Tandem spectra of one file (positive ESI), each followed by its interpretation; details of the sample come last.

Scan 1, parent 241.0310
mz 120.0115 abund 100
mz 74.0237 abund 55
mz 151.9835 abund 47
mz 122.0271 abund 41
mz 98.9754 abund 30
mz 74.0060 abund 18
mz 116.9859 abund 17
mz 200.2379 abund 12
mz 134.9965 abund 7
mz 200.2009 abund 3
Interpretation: Level 2: Cystine | C6H12N2O4S2 | [M+H]+ | NC(CSSCC(N)C(=O)O)C(=O)O. Class: Organic acids and derivatives > Carboxylic acids and derivatives. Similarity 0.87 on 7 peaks. Eluted at 670 s.
Peak formulas, by exact mass: 74.0060 C2H4NS+; 74.0237 C2H4NO2+; 120.0115 C3H6NO2S+; 122.0271 C3H8NO2S+; 151.9835 C3H6NO2S2+ (C3H7NO2 lost)

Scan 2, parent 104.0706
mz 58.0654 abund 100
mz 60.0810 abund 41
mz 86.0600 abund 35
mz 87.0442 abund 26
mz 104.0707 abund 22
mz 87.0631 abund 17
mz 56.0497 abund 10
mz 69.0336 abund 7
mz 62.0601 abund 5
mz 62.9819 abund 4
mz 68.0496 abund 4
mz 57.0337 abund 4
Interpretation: Likely formula C4H9NO2 ([M+H]+, ion C4H10NO2+). Eluted at 672 s.
Peak formulas, by exact mass: 56.0497 C3H6N+ (CH4O2 lost); 58.0654 C3H8N+ (CH2O2 lost); 60.0810 C3H10N+ (CO2 lost); 62.0601 C2H8NO+ (C2H2O lost); 68.0496 C4H6N+ (2 H2O lost); 69.0336 C4H5O+ (H2O + NH3 lost); 86.0600 C4H8NO+ (H2O lost); 87.0442 C4H7O2+ (NH3 lost); 104.0707 precursor

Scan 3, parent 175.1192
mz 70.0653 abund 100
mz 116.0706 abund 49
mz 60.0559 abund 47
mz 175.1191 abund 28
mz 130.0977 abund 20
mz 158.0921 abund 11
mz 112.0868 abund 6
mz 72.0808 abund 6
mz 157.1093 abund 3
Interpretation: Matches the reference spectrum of Arginine. Formula C6H14N4O2, ion [M+H]+, structure N=C(N)NCCCC(N)C(=O)O. Class: Organic acids and derivatives > Carboxylic acids and derivatives. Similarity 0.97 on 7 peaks. Eluted at 674 s.
Peak formulas, by exact mass: 70.0653 C4H8N+; 72.0808 C4H10N+; 112.0868 C5H10N3+ (CH5NO2 lost); 116.0706 C5H10NO2+ from *CCCC(N)C(=O)O; 130.0977 C5H12N3O+ (CH3NO lost); 158.0921 C6H12N3O2+ (NH3 lost); 175.1191 precursor

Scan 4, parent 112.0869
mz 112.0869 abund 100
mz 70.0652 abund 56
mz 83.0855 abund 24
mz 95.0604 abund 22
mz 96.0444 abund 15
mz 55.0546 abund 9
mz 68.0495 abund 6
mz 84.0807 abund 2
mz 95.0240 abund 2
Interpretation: Likely formula C5H9N3 ([M+H]+, ion C5H10N3+). Eluted at 674 s.
Ranked candidates for C5H9N3 [M+H]+: 2,5-dihydropyrrole-1-carboximidamide, N=C(N)N1CC=CC1, p=23%; 5-imino-3,4-dihydro-2H-pyridin-6-amine, N=C1CCCN=C1N, p=13%; 6-methyl-4,5-dihydropyrimidin-2-amine, CC1=NC(N)=NCC1, p=7%; not listed, p=57%
Peak formulas, by exact mass: 55.0546 C4H7+ (CH3N3 lost); 68.0495 C4H6N+ (CH4N2 lost); 70.0652 C4H8N+ (CH2N2 lost); 95.0604 C5H7N2+ (NH3 lost); 112.0869 precursor

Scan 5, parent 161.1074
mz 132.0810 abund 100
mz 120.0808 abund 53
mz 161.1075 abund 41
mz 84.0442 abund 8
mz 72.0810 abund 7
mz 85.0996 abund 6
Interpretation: Ion formula C10H13N2+; adduct and structure open. Eluted at 678 s.
Peak formulas, by exact mass: 72.0810 C4H10N+ (C6H3N lost); 120.0808 C8H10N+ (C2H3N lost); 132.0810 C9H10N+ (CH3N lost); 161.1075 precursor

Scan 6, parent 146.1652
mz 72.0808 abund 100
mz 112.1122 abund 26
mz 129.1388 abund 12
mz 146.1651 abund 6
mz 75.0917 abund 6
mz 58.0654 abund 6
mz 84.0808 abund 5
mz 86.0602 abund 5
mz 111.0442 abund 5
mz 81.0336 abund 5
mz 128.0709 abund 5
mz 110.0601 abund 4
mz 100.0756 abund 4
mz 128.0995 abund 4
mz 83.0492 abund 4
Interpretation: spermidine, NCCCCNCCCN or a close isomer (C7H19N3, [M+H]+). Class: Organonitrogen compounds. Eluted at 678 s.
Ranked candidates for C7H19N3 [M+H]+: spermidine, NCCCCNCCCN, p=46%; not listed, p=54%
Peak formulas, by exact mass: 58.0654 C3H8N+ (C4H12N2 lost); 72.0808 C4H10N+ (C3H10N2 lost); 75.0917 C3H11N2+ (C4H9N lost); 129.1388 C7H17N2+ (NH3 lost); 146.1651 precursor

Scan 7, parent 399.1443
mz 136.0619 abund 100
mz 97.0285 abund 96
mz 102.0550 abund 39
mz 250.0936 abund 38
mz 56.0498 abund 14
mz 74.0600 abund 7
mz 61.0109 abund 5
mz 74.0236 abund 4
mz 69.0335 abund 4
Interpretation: Level 2: S-adenosyl-L-methionine | C15H22N6O5S | [M+H]+ | C[S+](CCC(N)C(=O)[O-])CC1OC(n2cnc3c(N)ncnc32)C(O)C1O Isomers are not excluded. Belongs to Nucleosides, nucleotides, and analogues / 5-deoxyribonucleosides. Eluted at 680 s.
Peak formulas, by exact mass: 56.0498 C3H6N+; 61.0109 C2H5S+; 69.0335 C4H5O+; 74.0236 C2H4NO2+; 74.0600 C3H8NO+; 97.0285 C5H5O2+; 102.0550 C4H8NO2+; 136.0619 C5H6N5+ protonated adenine; 250.0936 C10H12N5O3+ from *CC1OC(n2cnc3c(N)ncnc32)C(O)C1O

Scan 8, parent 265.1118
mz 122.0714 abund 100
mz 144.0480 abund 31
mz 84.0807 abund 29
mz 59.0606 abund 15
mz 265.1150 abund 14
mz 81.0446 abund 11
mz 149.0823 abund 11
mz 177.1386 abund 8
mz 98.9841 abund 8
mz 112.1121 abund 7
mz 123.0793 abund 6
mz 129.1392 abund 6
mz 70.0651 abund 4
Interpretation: Ion formula C12H17N4OS+; adduct and structure open. Class: Diazines. Eluted at 684 s.
Peak formulas, by exact mass: 59.0606 C2H7N2+; 70.0651 C4H8N+; 81.0446 C4H5N2+; 84.0807 C5H10N+; 112.1121 C7H14N+; 122.0714 C6H8N3+; 144.0480 C6H10NOS+; 149.0823 C7H9N4+; 177.1386 C11H17N2+ (CN2OS lost); 265.1150 precursor

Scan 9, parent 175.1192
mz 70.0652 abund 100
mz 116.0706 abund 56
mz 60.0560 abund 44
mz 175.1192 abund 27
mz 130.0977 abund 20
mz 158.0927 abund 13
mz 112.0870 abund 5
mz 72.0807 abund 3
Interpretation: [M+H]+, C6H14N4O2, N=C(N)NCCCC(N)C(=O)O, Arginine [level 2]. Belongs to Organic acids and derivatives / Carboxylic acids and derivatives. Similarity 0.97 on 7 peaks. Eluted at 685 s.
Peak formulas, by exact mass: 70.0652 C4H8N+; 72.0807 C4H10N+; 112.0870 C5H10N3+ (CH5NO2 lost); 116.0706 C5H10NO2+ from *CCCC(N)C(=O)O; 130.0977 C5H12N3O+ (CH3NO lost); 158.0927 C6H12N3O2+ (NH3 lost); 175.1192 precursor

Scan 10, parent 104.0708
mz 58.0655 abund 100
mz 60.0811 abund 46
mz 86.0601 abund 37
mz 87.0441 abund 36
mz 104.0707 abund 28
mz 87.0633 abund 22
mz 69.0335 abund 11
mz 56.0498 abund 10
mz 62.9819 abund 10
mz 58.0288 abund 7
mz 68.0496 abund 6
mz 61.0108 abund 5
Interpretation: Likely formula C4H9NO2 ([M+H]+, ion C4H10NO2+). Eluted at 686 s.
Peak formulas, by exact mass: 56.0498 C3H6N+ (CH4O2 lost); 58.0288 C2H4NO+ (C2H6O lost); 58.0655 C3H8N+ (CH2O2 lost); 60.0811 C3H10N+ (CO2 lost); 68.0496 C4H6N+ (2 H2O lost); 69.0335 C4H5O+ (H2O + NH3 lost); 86.0601 C4H8NO+ (H2O lost); 87.0441 C4H7O2+ (NH3 lost); 104.0707 precursor

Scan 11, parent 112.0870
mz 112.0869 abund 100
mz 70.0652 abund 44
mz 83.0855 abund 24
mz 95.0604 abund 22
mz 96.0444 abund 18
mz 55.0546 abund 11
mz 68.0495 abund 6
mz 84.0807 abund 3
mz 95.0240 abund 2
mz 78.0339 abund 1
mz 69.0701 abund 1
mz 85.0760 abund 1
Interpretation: Likely formula C5H9N3 ([M+H]+, ion C5H10N3+). Eluted at 688 s.
Ranked candidates for C5H9N3 [M+H]+: 2,5-dihydropyrrole-1-carboximidamide, N=C(N)N1CC=CC1, p=23%; 5-imino-3,4-dihydro-2H-pyridin-6-amine, N=C1CCCN=C1N, p=13%; 6-methyl-4,5-dihydropyrimidin-2-amine, CC1=NC(N)=NCC1, p=7%; not listed, p=57%
Peak formulas, by exact mass: 55.0546 C4H7+ (CH3N3 lost); 68.0495 C4H6N+ (CH4N2 lost); 70.0652 C4H8N+ (CH2N2 lost); 95.0604 C5H7N2+ (NH3 lost); 112.0869 precursor

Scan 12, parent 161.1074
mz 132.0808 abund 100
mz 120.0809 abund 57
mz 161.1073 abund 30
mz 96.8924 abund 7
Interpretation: Ion formula C10H13N2+; adduct and structure open. Eluted at 689 s.
Peak formulas, by exact mass: 120.0809 C8H10N+ (C2H3N lost); 132.0808 C9H10N+ (CH3N lost); 161.1073 precursor

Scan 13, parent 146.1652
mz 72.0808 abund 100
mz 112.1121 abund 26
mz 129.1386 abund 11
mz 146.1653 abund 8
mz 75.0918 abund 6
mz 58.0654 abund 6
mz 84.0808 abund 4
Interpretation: Level 2: spermidine | C7H19N3 | [M+H]+ | NCCCCNCCCN. Class: Organic nitrogen compounds / Organonitrogen compounds. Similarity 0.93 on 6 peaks. Eluted at 691 s.
Peak formulas, by exact mass: 58.0654 C3H8N+ (C4H12N2 lost); 72.0808 C4H10N+ from *CCCCN; 75.0918 C3H11N2+ (C4H9N lost); 129.1386 C7H17N2+ (NH3 lost); 146.1653 precursor

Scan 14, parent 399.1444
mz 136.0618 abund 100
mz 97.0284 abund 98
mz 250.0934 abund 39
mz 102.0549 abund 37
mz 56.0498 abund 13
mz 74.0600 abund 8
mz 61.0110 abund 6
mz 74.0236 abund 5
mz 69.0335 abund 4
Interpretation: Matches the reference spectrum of S-adenosyl-L-methionine. Formula C15H22N6O5S, ion [M+H]+, structure C[S+](CCC(N)C(=O)[O-])CC1OC(n2cnc3c(N)ncnc32)C(O)C1O. No standard was run, so an isomer is possible. Class: Nucleosides, nucleotides, and analogues / 5-deoxyribonucleosides. Eluted at 693 s.
Peak formulas, by exact mass: 56.0498 C3H6N+; 61.0110 C2H5S+; 69.0335 C4H5O+; 74.0236 C2H4NO2+; 74.0600 C3H8NO+; 97.0284 C5H5O2+; 102.0549 C4H8NO2+; 136.0618 C5H6N5+ protonated adenine; 250.0934 C10H12N5O3+ from *CC1OC(n2cnc3c(N)ncnc32)C(O)C1O

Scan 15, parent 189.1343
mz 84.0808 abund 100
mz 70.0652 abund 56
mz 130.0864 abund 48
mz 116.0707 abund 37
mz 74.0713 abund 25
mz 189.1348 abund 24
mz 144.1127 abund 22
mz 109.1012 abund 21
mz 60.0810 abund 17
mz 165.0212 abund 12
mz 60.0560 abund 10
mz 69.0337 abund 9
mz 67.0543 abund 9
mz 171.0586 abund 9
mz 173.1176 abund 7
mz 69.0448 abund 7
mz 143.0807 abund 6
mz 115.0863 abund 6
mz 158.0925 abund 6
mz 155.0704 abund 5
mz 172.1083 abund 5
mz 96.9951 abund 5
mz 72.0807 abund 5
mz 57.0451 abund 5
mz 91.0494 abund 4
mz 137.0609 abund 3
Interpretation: Ion formula C7H17N4O2+; adduct and structure open. Class: Carboxylic acids and derivatives. Eluted at 695 s.
Peak formulas, by exact mass: 57.0451 C2H5N2+; 60.0810 C3H10N+; 67.0543 C5H7+; 69.0337 C4H5O+; 69.0448 C3H5N2+; 70.0652 C4H8N+; 72.0807 C4H10N+; 84.0808 C5H10N+; 91.0494 C2H7N2O2+ (C5H10N2 lost); 115.0863 C5H11N2O+ (C2H6N2O lost); 116.0707 C5H10NO2+ (C2H7N3 lost); 130.0864 C6H12NO2+ (CH5N3 lost); 143.0807 C6H11N2O2+ (CH6N2 lost); 144.1127 C6H14N3O+ (CH3NO lost); 158.0925 C6H12N3O2+ (CH5N lost); 172.1083 C7H14N3O2+ (NH3 lost); 189.1348 precursor

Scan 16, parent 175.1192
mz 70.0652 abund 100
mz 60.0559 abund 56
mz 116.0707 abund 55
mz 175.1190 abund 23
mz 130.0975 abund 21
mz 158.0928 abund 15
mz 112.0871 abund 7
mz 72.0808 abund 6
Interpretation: C6H14N4O2, seen as [M+H]+. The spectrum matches Arginine, N=C(N)NCCCC(N)C(=O)O (MSI level 2). Compound class: Organic acids and derivatives / Carboxylic acids and derivatives. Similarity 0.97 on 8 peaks. Eluted at 697 s.
Peak formulas, by exact mass: 70.0652 C4H8N+; 72.0808 C4H10N+; 112.0871 C5H10N3+ (CH5NO2 lost); 116.0707 C5H10NO2+ from *CCCC(N)C(=O)O; 130.0975 C5H12N3O+ (CH3NO lost); 158.0928 C6H12N3O2+ (NH3 lost); 175.1190 precursor

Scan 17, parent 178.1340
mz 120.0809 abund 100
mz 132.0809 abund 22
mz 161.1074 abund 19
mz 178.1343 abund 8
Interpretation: C10H15N3, seen as [M+H]+. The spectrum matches N-(3-(aminomethyl)benzyl)acetamidine, C(C)(N)=NCc1cccc(CN)c1 (MSI level 2). A positional isomer or stereoisomer could give the same spectrum. Compound class: Benzenoids / Benzene and substituted derivatives. Eluted at 698 s.
Peak formulas, by exact mass: 120.0809 C8H10N+ from *Cc1cccc(CN)c1; 132.0809 C9H10N+ (CH6N2 lost); 161.1074 C10H13N2+ (NH3 lost); 178.1343 precursor

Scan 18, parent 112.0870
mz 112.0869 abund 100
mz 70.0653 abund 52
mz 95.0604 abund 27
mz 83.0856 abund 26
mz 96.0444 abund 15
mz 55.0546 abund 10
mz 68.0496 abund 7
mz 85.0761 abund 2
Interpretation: Likely formula C5H9N3 ([M+H]+, ion C5H10N3+). Eluted at 699 s.
Ranked candidates for C5H9N3 [M+H]+: 2,5-dihydropyrrole-1-carboximidamide, N=C(N)N1CC=CC1, p=23%; 5-imino-3,4-dihydro-2H-pyridin-6-amine, N=C1CCCN=C1N, p=13%; 6-methyl-4,5-dihydropyrimidin-2-amine, CC1=NC(N)=NCC1, p=7%; not listed, p=57%
Peak formulas, by exact mass: 55.0546 C4H7+ (CH3N3 lost); 68.0496 C4H6N+ (CH4N2 lost); 70.0653 C4H8N+ (CH2N2 lost); 95.0604 C5H7N2+ (NH3 lost); 112.0869 precursor

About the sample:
Species: Mus musculus
MS platform: Q Exactive
Study design: Metabolomics of mouse bone marrow-derived macrophages grown with fully carbon-13 labeled glucose, in a study of hexokinase.
Sample metadata: material: bone marrow-derived macrophages; method: Q Exactive; 13C6-glucose labelling
Dataset: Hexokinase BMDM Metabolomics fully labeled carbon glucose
